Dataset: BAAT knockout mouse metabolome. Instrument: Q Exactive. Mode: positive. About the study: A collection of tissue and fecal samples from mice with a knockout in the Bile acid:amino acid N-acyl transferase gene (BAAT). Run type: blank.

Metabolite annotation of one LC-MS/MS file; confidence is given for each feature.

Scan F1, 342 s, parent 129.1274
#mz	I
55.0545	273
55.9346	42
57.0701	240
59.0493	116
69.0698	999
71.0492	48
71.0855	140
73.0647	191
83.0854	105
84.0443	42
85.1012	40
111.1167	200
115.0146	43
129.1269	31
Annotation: C8H17O+; most likely C8H16O as [M+H]+. No structure assigned. (p = 0.95).
Ranked candidates for C8H16O [M+H]+: 12% 1-Octen-3-ol, C=CC(O)CCCCC | 4% 2,5-dimethylhexanal, CC(C)CCC(C)C=O | 3% 2-methylheptanal, CCCCCC(C)C=O | 81% not listed
Annotated peaks: 129.1269: C8H17O+ precursor | 111.1167: C8H15+ (loss of H2O) | 83.0854: C6H11+ (loss of C2H6O) | 73.0647: C4H9O+ (loss of C4H8) | 71.0855: C5H11+ (loss of C3H6O) | 71.0492: C4H7O+ (loss of C4H10) | 69.0698: C5H9+ (loss of C3H8O) | 59.0493: C3H7O+ (loss of C5H10) | 57.0701: C4H9+ (loss of C4H8O) | 55.0545: C4H7+ (loss of C4H10O)

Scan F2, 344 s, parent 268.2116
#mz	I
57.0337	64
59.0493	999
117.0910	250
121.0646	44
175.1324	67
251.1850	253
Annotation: C12H30NO5+; most likely C12H26O5 as [M+NH4]+. No structure assigned. Class: Organooxygen compounds. (p = 0.98).
Ranked candidates for C12H26O5 [M+NH4]+: 30% 3-[3-[3-(3-hydroxypropoxy)propoxy]propoxy]propan-1-ol, OCCCOCCCOCCCOCCCO | 23% Tetrapropylene glycol, CC(O)COC(C)COC(C)COC(C)CO | 47% not listed
Annotated peaks: 251.1850: C12H27O5+ (loss of NH3) | 175.1324: C9H19O3+ (loss of C3H11NO2) | 121.0646: C8H9O+ | 117.0910: C6H13O2+ | 59.0493: C3H7O+ | 57.0337: C3H5O+

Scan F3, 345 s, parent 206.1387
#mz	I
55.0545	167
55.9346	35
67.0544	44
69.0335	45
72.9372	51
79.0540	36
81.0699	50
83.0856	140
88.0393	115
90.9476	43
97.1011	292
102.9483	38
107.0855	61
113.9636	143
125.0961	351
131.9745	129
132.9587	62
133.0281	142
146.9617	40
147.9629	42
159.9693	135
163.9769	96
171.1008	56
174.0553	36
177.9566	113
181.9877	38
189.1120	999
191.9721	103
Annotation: Ion formula C9H20NO4+; adduct and structure open. (p = 1.00).
Ranked candidates for C9H16O4 [M+NH4]+: 26% Azelaic acid, O=C(O)CCCCCCCC(=O)O | 74% not listed
Annotated peaks: 189.1120: C9H17O4+ (loss of NH3) | 171.1008: C9H15O3+ (loss of H2O + NH3) | 125.0961: C8H13O+ (loss of CH7NO3) | 107.0855: C8H11+ (loss of CH9NO4) | 97.1011: C7H13+ | 88.0393: C3H6NO2+ | 83.0856: C6H11+ | 81.0699: C6H9+ | 69.0335: C4H5O+ | 67.0544: C5H7+ | 55.0545: C4H7+

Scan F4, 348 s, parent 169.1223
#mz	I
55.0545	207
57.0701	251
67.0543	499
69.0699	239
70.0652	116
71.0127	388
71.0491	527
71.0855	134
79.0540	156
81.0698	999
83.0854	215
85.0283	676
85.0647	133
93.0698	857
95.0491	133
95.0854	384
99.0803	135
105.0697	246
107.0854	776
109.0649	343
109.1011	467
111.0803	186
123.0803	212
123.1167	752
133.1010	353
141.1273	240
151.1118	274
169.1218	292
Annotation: Formula only (level 4): ion C10H17O2+; adduct uncertain.
Annotated peaks: 169.1218: C10H17O2+ precursor | 151.1118: C10H15O+ (loss of H2O) | 141.1273: C9H17O+ (loss of CO) | 133.1010: C10H13+ (loss of 2 H2O) | 123.1167: C9H15+ (loss of CH2O2) | 123.0803: C8H11O+ (loss of C2H6O) | 111.0803: C7H11O+ (loss of C3H6O) | 109.1011: C8H13+ (loss of C2H4O2) | 109.0649: C7H9O+ (loss of C3H8O) | 107.0854: C8H11+ (loss of C2H6O2) | 105.0697: C8H9+ (loss of C2H8O2) | 99.0803: C6H11O+ (loss of C4H6O) | 95.0854: C7H11+ (loss of C3H6O2) | 95.0491: C6H7O+ (loss of C4H10O) | 93.0698: C7H9+ (loss of C3H8O2) | 85.0647: C5H9O+ (loss of C5H8O) | 85.0283: C4H5O2+ (loss of C6H12) | 83.0854: C6H11+ (loss of C4H6O2) | 81.0698: C6H9+ (loss of C4H8O2) | 79.0540: C6H7+ (loss of C4H10O2) | 71.0855: C5H11+ (loss of C5H6O2) | 71.0491: C4H7O+ (loss of C6H10O) | 71.0127: C3H3O2+ (loss of C7H14) | 69.0699: C5H9+ | 67.0543: C5H7+ | 57.0701: C4H9+ | 55.0545: C4H7+

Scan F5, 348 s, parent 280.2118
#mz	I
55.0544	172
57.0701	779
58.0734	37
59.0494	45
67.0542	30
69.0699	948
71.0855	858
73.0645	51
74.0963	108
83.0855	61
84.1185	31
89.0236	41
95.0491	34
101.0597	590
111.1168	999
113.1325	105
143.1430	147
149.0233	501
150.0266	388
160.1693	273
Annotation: Ion formula C13H30NO5+; adduct and structure open. (p = 0.98).
Annotated peaks: 160.1693: C9H22NO+ | 143.1430: C9H19O+ | 113.1325: C8H17+ | 111.1168: C8H15+ | 101.0597: C5H9O2+ | 89.0236: C3H5O3+ | 83.0855: C6H11+ | 73.0645: C4H9O+ | 71.0855: C5H11+ | 69.0699: C5H9+ | 59.0494: C3H7O+ | 57.0701: C4H9+ | 55.0544: C4H7+

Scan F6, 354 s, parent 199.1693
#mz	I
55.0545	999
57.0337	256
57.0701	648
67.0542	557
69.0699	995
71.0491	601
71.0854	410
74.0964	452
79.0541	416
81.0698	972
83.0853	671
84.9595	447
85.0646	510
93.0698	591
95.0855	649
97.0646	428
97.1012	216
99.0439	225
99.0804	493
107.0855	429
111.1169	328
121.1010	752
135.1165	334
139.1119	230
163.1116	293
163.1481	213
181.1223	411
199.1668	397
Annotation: Ion formula C12H23O2+; adduct and structure open. (p = 1.00).
Annotated peaks: 199.1668: C12H23O2+ precursor | 163.1481: C12H19+ (loss of 2 H2O) | 139.1119: C9H15O+ (loss of C3H8O) | 135.1165: C10H15+ (loss of C2H8O2) | 121.1010: C9H13+ (loss of C3H10O2) | 111.1169: C8H15+ (loss of C4H8O2) | 107.0855: C8H11+ (loss of C4H12O2) | 99.0804: C6H11O+ | 99.0439: C5H7O2+ | 97.1012: C7H13+ | 97.0646: C6H9O+ | 95.0855: C7H11+ | 93.0698: C7H9+ | 85.0646: C5H9O+ | 83.0853: C6H11+ | 81.0698: C6H9+ | 79.0541: C6H7+ | 71.0854: C5H11+ | 71.0491: C4H7O+ | 69.0699: C5H9+ | 67.0542: C5H7+ | 57.0701: C4H9+ | 57.0337: C3H5O+ | 55.0545: C4H7+

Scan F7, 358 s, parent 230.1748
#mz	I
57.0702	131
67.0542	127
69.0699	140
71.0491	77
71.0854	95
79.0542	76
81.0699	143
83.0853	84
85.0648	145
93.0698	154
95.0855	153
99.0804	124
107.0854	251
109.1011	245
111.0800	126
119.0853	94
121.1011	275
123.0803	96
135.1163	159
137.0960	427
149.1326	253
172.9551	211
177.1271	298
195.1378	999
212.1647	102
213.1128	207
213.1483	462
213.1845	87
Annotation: Ion formula C12H24NO3+; adduct and structure open. (p = 1.00).
Annotated peaks: 213.1483: C12H21O3+ (loss of NH3) | 212.1647: C12H22NO2+ (loss of H2O) | 195.1378: C12H19O2+ (loss of H2O + NH3) | 177.1271: C12H17O+ (loss of 2 H2O + NH3) | 149.1326: C11H17+ (loss of CH7NO3) | 137.0960: C9H13O+ (loss of C3H11NO2) | 135.1163: C10H15+ (loss of C2H9NO3) | 123.0803: C8H11O+ | 121.1011: C9H13+ | 119.0853: C9H11+ | 111.0800: C7H11O+ | 109.1011: C8H13+ | 107.0854: C8H11+ | 99.0804: C6H11O+ | 95.0855: C7H11+ | 93.0698: C7H9+ | 85.0648: C5H9O+ | 83.0853: C6H11+ | 81.0699: C6H9+ | 79.0542: C6H7+ | 71.0854: C5H11+ | 71.0491: C4H7O+ | 69.0699: C5H9+ | 67.0542: C5H7+ | 57.0702: C4H9+

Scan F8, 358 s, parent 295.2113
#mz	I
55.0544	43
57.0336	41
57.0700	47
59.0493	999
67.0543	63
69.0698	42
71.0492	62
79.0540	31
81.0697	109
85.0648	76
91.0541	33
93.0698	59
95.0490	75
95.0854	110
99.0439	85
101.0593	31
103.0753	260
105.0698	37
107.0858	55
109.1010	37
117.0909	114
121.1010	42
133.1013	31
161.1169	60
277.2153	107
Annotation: C14H31O6+; most likely C14H30O6 as [M+H]+. No structure assigned. Class: Organooxygen compounds. (p = 0.99).
Annotated peaks: 161.1169: C8H17O3+ | 121.1010: C9H13+ | 117.0909: C6H13O2+ | 107.0858: C8H11+ | 103.0753: C5H11O2+ | 99.0439: C5H7O2+ | 95.0854: C7H11+ | 95.0490: C6H7O+ | 93.0698: C7H9+ | 85.0648: C5H9O+ | 81.0697: C6H9+ | 71.0492: C4H7O+ | 69.0698: C5H9+ | 67.0543: C5H7+ | 59.0493: C3H7O+ | 57.0700: C4H9+ | 57.0336: C3H5O+ | 55.0544: C4H7+
